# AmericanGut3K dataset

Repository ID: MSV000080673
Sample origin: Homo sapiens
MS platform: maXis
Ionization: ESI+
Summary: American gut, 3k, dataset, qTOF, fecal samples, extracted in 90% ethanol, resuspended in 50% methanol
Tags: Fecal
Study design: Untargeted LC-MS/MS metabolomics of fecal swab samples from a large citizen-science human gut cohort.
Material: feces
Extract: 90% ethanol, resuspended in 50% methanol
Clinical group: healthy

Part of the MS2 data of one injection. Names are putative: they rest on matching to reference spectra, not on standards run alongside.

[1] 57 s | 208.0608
103.0371 <2.3> | 144.0438 <8.2> C9H6NO+ loss of CH2O2 + H2O | 162.0559 <100.0> C9H8NO2+ loss of CH2O2 | 163.0591 <7.2> | 190.0497 <29.1> C10H8NO3+ loss of H2O | 208.0594 <16.6> C10H10NO4+ (precursor)
ID: Likely formula C10H9NO4 ([M+H]+, ion C10H10NO4+).
Ranked candidates for C10H9NO4 [M+H]+: 2-(6-hydroxy-2-oxo-1,3-dihydroindol-3-yl)acetic acid, O=C(O)CC1C(=O)Nc2cc(O)ccc21, p=8% | 2-(7-hydroxy-2-oxo-1,3-dihydroindol-3-yl)acetic acid, O=C(O)CC1C(=O)Nc2c(O)cccc21, p=7% | 2-(5-hydroxy-2-oxo-1,3-dihydroindol-3-yl)acetic acid, O=C(O)CC1C(=O)Nc2ccc(O)cc21 (in silico), p=5% | something else, p=80%

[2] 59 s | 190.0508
75.0567 <14.7> | 86.0964 <17.5> | 133.1052 <7.2> | 137.9921 <7.5> | 143.1170 <8.6> | 144.0424 <19.7> | 144.1228 <10.3> | 162.0556 <100.0> C9H8NO2+ loss of CO | 162.1043 <7.2> | 163.0641 <5.8> | 166.9823 <18.9> | 171.1183 <10.8> | 190.0535 <23.9>
ID: Likely formula C10H7NO3 ([M+H]+, ion C10H8NO3+).
Ranked candidates for C10H7NO3 [M+H]+: Kynurenic acid, O=C(O)c1cc(=O)c2ccccc2[nH]1, p=30% | 8-hydroxy-2-quinolinecarboxylic acid, O=C(O)c1ccc2cccc(O)c2n1, p=9% | something else, p=61%

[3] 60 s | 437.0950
116.9304 <5.9> | 162.0560 <10.8> C9H8NO2+ | 207.9911 <4.7> | 230.0405 <100.0> | 230.2927 <3.7> | 230.8689 <3.7> | 231.0452 <10.0> | 243.9650 <3.9> | 260.0478 <5.1> | 264.0174 <8.9> | 266.0527 <5.3> | 267.1602 <4.5> | 276.9814 <6.9> | 293.1617 <6.3> | 359.0755 <4.5> C16H16NaO8+ loss of C4H2N2 | 381.9565 <3.9> | 391.9558 <4.3> | 392.9930 <6.5> | 399.9355 <5.1> | 408.9359 <6.3> | 412.0833 <7.5> | 426.4801 <4.3>
ID: Likely formula C10H9NO4 ([2M+Na]+, ion C20H18N2NaO8+). Another ion of the same compound would help confirm this.

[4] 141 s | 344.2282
89.0602 <30.6> C4H9O2+ | 133.0862 <32.8> C6H13O3+ | 177.1123 <12.5> C8H17O4+ | 221.1382 <3.2> | 239.1483 <2.6> | 283.1757 <2.4> | 327.2014 <100.0> C14H31O8+ loss of NH3 | 328.2037 <14.6> | 329.2078 <2.2> | 344.2278 <6.6> C14H34NO8+ (precursor)
ID: Best structure, with high confidence: heptaethylene glycol, OCCOCCOCCOCCOCCOCCOCCO (C14H30O8, [M+NH4]+). Class: Organooxygen compounds.
Ranked candidates for C14H30O8 [M+NH4]+: heptaethylene glycol, OCCOCCOCCOCCOCCOCCOCCO, p=97% | something else, p=3%

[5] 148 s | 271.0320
92.0484 <13.5> | 108.0452 <19.1> C6H6NO+ | 116.0251 <4.2> | 120.0543 <3.2> | 156.0116 <100.0> C6H6NO2S+ | 157.0147 <5.0> | 233.1546 <2.1> | 269.1768 <2.5> | 271.0312 <52.9> C9H11N4O2S2+ (precursor)
ID: [M+H]+ of sulfamethizole (C9H10N4O2S2); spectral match. c1(S(=O)(=O)Nc2nnc(C)s2)ccc(N)cc1 No standard was run, so an isomer is possible. Belongs to Benzenoids > Benzene and substituted derivatives.
